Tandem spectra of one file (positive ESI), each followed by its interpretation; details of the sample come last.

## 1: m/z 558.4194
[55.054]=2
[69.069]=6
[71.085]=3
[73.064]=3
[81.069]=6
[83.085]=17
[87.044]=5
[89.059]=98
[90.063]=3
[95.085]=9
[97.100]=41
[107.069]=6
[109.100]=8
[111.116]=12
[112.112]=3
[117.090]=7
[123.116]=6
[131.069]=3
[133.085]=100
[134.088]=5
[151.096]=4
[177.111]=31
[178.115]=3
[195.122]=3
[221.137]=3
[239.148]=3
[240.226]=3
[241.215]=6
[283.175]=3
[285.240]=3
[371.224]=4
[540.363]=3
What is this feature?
C27H60NO10+; most likely C27H56O10 as [M+NH4]+. No structure assigned. Class: Organooxygen compounds. Eluted at 447 s.
Candidates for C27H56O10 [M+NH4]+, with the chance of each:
  OCCCCCCCCCCCOCCOCCOCCOCCOCCOCCOCCOCCO (in silico): 9%
  CCCCCCCCCC(O)COCCOCCOCCOCCOCCOCCOCCOCCO: 6%
  other: 85%
Peak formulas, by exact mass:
  69.069 = C5H9+
  81.069 = C6H9+
  83.085 = C6H11+
  87.044 = C4H7O2+
  89.059 = C4H9O2+
  95.085 = C7H11+
  97.100 = C7H13+
  107.069 = C4H11O3+
  109.100 = C8H13+
  111.116 = C8H15+
  117.090 = C6H13O2+
  123.116 = C9H15+
  133.085 = C6H13O3+
  151.096 = C6H15O4+
  177.111 = C8H17O4+
  241.215 = C15H29O2+
  371.224 = C16H35O9+

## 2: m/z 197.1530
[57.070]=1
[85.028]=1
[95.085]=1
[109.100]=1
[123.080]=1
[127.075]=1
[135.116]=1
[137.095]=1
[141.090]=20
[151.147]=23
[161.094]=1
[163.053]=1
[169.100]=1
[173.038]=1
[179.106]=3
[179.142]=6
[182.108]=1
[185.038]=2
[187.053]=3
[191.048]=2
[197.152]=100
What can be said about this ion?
Composition C12H21O2+; not identified further. Eluted at 503 s.
Peak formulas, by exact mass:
  95.085 = C7H11+
  109.100 = C8H13+
  123.080 = C8H11O+
  135.116 = C10H15+
  137.095 = C9H13O+
  141.090 = C8H13O2+
  151.147 = C11H19+
  179.142 = C12H19O+
  197.152 = precursor

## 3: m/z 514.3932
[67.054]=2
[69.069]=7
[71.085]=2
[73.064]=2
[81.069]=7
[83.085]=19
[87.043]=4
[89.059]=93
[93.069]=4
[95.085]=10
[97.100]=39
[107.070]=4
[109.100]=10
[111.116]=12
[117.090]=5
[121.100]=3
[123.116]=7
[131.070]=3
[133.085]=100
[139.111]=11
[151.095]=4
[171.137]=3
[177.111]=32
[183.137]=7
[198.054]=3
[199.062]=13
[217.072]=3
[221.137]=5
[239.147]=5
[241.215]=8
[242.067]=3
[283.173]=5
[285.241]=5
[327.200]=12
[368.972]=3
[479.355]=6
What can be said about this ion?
C25H56NO9+; most likely C25H52O9 as [M+NH4]+. No structure assigned. Eluted at 449 s.
Candidates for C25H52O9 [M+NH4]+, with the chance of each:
  CCCCCCCCCC(O)COCCOCCOCCOCCOCCOCCOCCO: 19%
  OCCCCCCCCCCCOCCOCCOCCOCCOCCOCCOCCO (in silico): 15%
  other: 66%
Peak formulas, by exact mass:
  69.069 = C5H9+
  81.069 = C6H9+
  83.085 = C6H11+
  89.059 = C4H9O2+
  93.069 = C7H9+
  95.085 = C7H11+
  97.100 = C7H13+
  109.100 = C8H13+
  111.116 = C8H15+
  117.090 = C6H13O2+
  123.116 = C9H15+
  133.085 = C6H13O3+
  139.111 = C9H15O+
  177.111 = C8H17O4+
  183.137 = C11H19O2+
  221.137 = C10H21O5+
  239.147 = C10H23O6+
  241.215 = C15H29O2+
  283.173 = C12H27O7+
  327.200 = C14H31O8+
  479.355 = C25H51O8+

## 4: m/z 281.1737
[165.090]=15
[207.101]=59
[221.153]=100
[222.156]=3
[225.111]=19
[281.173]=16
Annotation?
C16H25O4+; most likely C16H24O4 as [M+H]+. No structure assigned. Eluted at 509 s.
Peak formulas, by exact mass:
  165.090 = C10H13O2+
  207.101 = C12H15O3+
  221.153 = C14H21O2+
  225.111 = C12H17O4+
  281.173 = precursor

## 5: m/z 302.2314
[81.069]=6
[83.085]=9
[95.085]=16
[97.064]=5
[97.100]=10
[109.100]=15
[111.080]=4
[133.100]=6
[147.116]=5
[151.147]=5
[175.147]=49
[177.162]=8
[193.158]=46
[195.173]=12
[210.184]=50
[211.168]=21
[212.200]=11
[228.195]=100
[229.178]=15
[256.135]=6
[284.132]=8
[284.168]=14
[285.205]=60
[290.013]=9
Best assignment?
Composition C16H32NO4+; not identified further. Eluted at 406 s.
Peak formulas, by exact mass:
  81.069 = C6H9+
  83.085 = C6H11+
  95.085 = C7H11+
  97.064 = C6H9O+
  97.100 = C7H13+
  109.100 = C8H13+
  111.080 = C7H11O+
  133.100 = C10H13+
  147.116 = C11H15+
  151.147 = C11H19+
  175.147 = C13H19+
  177.162 = C13H21+
  193.158 = C13H21O+
  195.173 = C13H23O+
  210.184 = C13H24NO+
  211.168 = C13H23O2+
  212.200 = C13H26NO+
  228.195 = C13H26NO2+
  229.178 = C13H25O3+
  285.205 = C16H29O4+

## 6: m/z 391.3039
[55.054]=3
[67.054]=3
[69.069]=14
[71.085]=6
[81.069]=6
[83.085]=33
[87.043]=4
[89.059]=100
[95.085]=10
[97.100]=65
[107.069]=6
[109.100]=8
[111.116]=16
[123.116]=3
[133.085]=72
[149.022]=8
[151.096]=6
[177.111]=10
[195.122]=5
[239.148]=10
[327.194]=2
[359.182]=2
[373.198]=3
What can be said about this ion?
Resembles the [M+H]+ spectrum of Laureth-5 (CCCCCCCCCCCCOCCOCCOCCOCCOCCO, m/z 407.3367); the precursor differs by -CH4. Likely C21H42O6, observed as [M+H]+. Treat the relationship as a lead only. Eluted at 467 s.
Peak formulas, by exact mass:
  55.054 = C4H7+
  67.054 = C5H7+
  69.069 = C5H9+
  71.085 = C5H11+
  81.069 = C6H9+
  83.085 = C6H11+
  87.043 = C4H7O2+
  95.085 = C7H11+
  97.100 = C7H13+
  111.116 = C8H15+
  151.096 = C6H15O4+
  195.122 = C8H19O5+
  239.148 = C10H23O6+

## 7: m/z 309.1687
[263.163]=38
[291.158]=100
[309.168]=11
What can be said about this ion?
C17H25O5+; most likely C17H24O5 as [M+H]+. No structure assigned. Eluted at 489 s.
Peak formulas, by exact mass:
  263.163 = C16H23O3+
  291.158 = C17H23O4+
  309.168 = precursor

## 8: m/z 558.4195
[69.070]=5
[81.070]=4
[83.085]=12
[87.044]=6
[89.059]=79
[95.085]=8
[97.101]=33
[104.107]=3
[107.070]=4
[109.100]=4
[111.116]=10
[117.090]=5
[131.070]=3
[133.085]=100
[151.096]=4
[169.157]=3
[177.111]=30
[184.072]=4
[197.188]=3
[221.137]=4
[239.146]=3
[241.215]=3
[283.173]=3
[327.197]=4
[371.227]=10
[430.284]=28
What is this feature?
C27H60NO10+; most likely C27H56O10 as [M+NH4]+. No structure assigned. Class: Organooxygen compounds. Eluted at 488 s.
Candidates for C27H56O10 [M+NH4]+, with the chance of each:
  OCCCCCCCCCCCOCCOCCOCCOCCOCCOCCOCCOCCO (in silico): 9%
  CCCCCCCCCC(O)COCCOCCOCCOCCOCCOCCOCCOCCO: 6%
  other: 85%
Peak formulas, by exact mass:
  69.070 = C5H9+
  83.085 = C6H11+
  87.044 = C4H7O2+
  89.059 = C4H9O2+
  95.085 = C7H11+
  97.101 = C7H13+
  109.100 = C8H13+
  111.116 = C8H15+
  117.090 = C6H13O2+
  133.085 = C6H13O3+
  177.111 = C8H17O4+
  221.137 = C10H21O5+

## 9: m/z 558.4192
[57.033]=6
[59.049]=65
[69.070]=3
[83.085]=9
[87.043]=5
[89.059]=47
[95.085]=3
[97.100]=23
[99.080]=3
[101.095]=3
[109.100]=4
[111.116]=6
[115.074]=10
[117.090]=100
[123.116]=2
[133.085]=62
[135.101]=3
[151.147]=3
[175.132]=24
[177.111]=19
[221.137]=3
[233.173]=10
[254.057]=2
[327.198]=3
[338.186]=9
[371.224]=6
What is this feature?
C27H60NO10+; most likely C27H56O10 as [M+NH4]+. No structure assigned. Class: Organooxygen compounds. Eluted at 467 s.
Candidates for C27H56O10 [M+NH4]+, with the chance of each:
  OCCCCCCCCCCCOCCOCCOCCOCCOCCOCCOCCOCCO (in silico): 9%
  CCCCCCCCCC(O)COCCOCCOCCOCCOCCOCCOCCOCCO: 6%
  other: 85%
Peak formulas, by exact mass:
  57.033 = C3H5O+
  59.049 = C3H7O+
  83.085 = C6H11+
  87.043 = C4H7O2+
  89.059 = C4H9O2+
  97.100 = C7H13+
  111.116 = C8H15+
  115.074 = C6H11O2+
  117.090 = C6H13O2+
  133.085 = C6H13O3+
  175.132 = C9H19O3+
  177.111 = C8H17O4+
  233.173 = C12H25O4+

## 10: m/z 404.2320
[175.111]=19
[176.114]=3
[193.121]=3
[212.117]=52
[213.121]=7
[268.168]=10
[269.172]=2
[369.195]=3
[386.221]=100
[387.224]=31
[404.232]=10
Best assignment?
C25H30N3O2+; most likely C25H29N3O2 as [M+H]+. No structure assigned. Class: Benzene and substituted derivatives. Eluted at 415 s.
Peak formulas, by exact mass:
  175.111 = C12H15O+
  212.117 = C13H14N3+
  268.168 = C18H22NO+
  386.221 = C25H28N3O+
  404.232 = precursor

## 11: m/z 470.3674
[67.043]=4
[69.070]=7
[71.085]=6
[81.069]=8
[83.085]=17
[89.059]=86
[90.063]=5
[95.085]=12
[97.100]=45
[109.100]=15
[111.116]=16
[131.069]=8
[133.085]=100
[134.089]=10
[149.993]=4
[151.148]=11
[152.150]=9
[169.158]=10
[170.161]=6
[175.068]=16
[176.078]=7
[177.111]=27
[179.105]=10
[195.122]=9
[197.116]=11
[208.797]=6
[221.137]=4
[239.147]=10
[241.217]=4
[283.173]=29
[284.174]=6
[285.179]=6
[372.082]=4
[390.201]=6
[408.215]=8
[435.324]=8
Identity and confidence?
C23H52NO8+; most likely C23H48O8 as [M+NH4]+. No structure assigned. Eluted at 460 s.
Candidates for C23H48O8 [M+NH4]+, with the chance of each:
  CCCCCCCCCC(O)COCCOCCOCCOCCOCCOCCO: 26%
  OCCCCCCCCCCCOCCOCCOCCOCCOCCOCCO (in silico): 9%
  other: 65%
Peak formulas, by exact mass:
  69.070 = C5H9+
  71.085 = C5H11+
  81.069 = C6H9+
  83.085 = C6H11+
  89.059 = C4H9O2+
  95.085 = C7H11+
  97.100 = C7H13+
  109.100 = C8H13+
  111.116 = C8H15+
  131.069 = C6H11O3+
  133.085 = C6H13O3+
  151.148 = C11H19+
  169.158 = C11H21O+
  177.111 = C8H17O4+
  179.105 = C11H15O2+
  195.122 = C8H19O5+
  197.116 = C11H17O3+
  221.137 = C10H21O5+
  239.147 = C10H23O6+
  283.173 = C12H27O7+

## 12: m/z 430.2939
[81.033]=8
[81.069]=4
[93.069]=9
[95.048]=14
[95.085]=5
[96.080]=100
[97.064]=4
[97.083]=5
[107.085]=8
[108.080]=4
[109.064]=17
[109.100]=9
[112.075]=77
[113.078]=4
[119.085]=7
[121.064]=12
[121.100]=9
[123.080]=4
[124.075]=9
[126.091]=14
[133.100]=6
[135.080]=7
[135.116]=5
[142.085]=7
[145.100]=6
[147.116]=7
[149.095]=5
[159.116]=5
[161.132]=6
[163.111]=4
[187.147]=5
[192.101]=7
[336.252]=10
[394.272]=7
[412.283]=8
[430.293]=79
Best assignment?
Composition C26H40NO4+; not identified further. Eluted at 414 s.
Peak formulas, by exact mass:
  81.033 = C5H5O+
  81.069 = C6H9+
  93.069 = C7H9+
  95.048 = C6H7O+
  95.085 = C7H11+
  96.080 = C6H10N+
  97.064 = C6H9O+
  107.085 = C8H11+
  108.080 = C7H10N+
  109.064 = C7H9O+
  109.100 = C8H13+
  112.075 = C6H10NO+
  119.085 = C9H11+
  121.064 = C8H9O+
  121.100 = C9H13+
  123.080 = C8H11O+
  124.075 = C7H10NO+
  126.091 = C7H12NO+
  133.100 = C10H13+
  135.080 = C9H11O+
  135.116 = C10H15+
  142.085 = C7H12NO2+
  145.100 = C11H13+
  147.116 = C11H15+
  149.095 = C10H13O+
  159.116 = C12H15+
  161.132 = C12H17+
  163.111 = C11H15O+
  187.147 = C14H19+
  192.101 = C11H14NO2+
  336.252 = C20H34NO3+
  394.272 = C26H36NO2+
  412.283 = C26H38NO3+
  430.293 = precursor

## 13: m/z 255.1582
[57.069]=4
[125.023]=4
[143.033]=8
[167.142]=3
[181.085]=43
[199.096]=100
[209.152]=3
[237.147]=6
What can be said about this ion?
Composition C14H23O4+; not identified further. Eluted at 470 s.
Peak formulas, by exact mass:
  143.033 = C6H7O4+
  181.085 = C10H13O3+
  199.096 = C10H15O4+
  237.147 = C14H21O3+

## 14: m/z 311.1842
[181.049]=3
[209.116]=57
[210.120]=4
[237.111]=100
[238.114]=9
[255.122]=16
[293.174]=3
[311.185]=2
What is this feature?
Tentative composition C17H27O5+. Eluted at 483 s.
Peak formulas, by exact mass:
  209.116 = C12H17O3+
  237.111 = C13H17O4+
  255.122 = C13H19O5+
  311.185 = precursor

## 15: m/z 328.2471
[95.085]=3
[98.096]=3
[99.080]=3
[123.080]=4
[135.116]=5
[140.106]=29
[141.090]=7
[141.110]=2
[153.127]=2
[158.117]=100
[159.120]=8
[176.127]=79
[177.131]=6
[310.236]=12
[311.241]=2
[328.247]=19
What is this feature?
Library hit: CC(C)CC1NC(=O)CCCCCCCC(C)OC(=O)CC1O; C18H33NO4; [M+H]+. Eluted at 470 s.
Peak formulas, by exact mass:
  123.080 = C8H11O+
  135.116 = C10H15+
  140.106 = C8H14NO+
  158.117 = C8H16NO2+
  176.127 = C8H18NO3+
  310.236 = C18H32NO3+
  328.247 = precursor

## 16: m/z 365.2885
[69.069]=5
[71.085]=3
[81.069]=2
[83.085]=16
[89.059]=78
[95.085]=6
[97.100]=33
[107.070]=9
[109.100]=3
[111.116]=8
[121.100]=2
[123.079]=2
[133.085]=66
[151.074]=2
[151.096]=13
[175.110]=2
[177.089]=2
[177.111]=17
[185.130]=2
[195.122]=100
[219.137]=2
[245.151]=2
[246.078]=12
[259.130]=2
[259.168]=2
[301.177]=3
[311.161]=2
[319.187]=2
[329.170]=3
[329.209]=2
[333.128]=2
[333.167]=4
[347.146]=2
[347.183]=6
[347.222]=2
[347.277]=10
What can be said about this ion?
C19H41O6+; most likely C19H40O6 as [M+H]+. No structure assigned. Eluted at 433 s.
Candidates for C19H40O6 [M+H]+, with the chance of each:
  CCCCCCCCCC(O)COCCOCCOCCOCCO: 16%
  OCCCCCCCCCCCOCCOCCOCCOCCO (in silico): 4%
  other: 80%
Peak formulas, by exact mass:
  69.069 = C5H9+
  83.085 = C6H11+
  89.059 = C4H9O2+
  95.085 = C7H11+
  97.100 = C7H13+
  107.070 = C4H11O3+
  111.116 = C8H15+
  133.085 = C6H13O3+
  151.096 = C6H15O4+
  177.111 = C8H17O4+
  195.122 = C8H19O5+
  347.277 = C19H39O5+

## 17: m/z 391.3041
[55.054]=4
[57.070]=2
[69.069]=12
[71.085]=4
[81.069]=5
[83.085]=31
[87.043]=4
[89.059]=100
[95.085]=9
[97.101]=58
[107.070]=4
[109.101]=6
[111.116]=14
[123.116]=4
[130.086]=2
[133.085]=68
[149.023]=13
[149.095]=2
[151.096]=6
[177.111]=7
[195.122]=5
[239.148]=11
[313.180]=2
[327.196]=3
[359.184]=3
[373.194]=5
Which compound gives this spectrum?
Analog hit: Laureth-5 | CCCCCCCCCCCCOCCOCCOCCOCCOCCO | [M+H]+ | delta -16.0313 | -CH4. So [M+H]+ of C21H42O6. The formula is firmer than the structure. Eluted at 457 s.
Peak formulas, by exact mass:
  55.054 = C4H7+
  57.070 = C4H9+
  69.069 = C5H9+
  71.085 = C5H11+
  81.069 = C6H9+
  83.085 = C6H11+
  87.043 = C4H7O2+
  95.085 = C7H11+
  97.101 = C7H13+
  111.116 = C8H15+
  151.096 = C6H15O4+
  195.122 = C8H19O5+
  239.148 = C10H23O6+

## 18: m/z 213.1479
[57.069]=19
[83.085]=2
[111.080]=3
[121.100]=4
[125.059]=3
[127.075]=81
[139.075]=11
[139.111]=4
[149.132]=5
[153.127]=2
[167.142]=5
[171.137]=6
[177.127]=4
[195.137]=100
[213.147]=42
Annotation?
Composition C12H21O3+; not identified further. Eluted at 458 s.
Peak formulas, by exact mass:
  57.069 = C4H9+
  127.075 = C7H11O2+
  139.075 = C8H11O2+
  139.111 = C9H15O+
  149.132 = C11H17+
  167.142 = C11H19O+
  171.137 = C10H19O2+
  177.127 = C12H17O+
  195.137 = C12H19O2+
  213.147 = precursor

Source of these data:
Source given for the study: environmental samples
Instrument: LTQ Orbitrap Elite
Material: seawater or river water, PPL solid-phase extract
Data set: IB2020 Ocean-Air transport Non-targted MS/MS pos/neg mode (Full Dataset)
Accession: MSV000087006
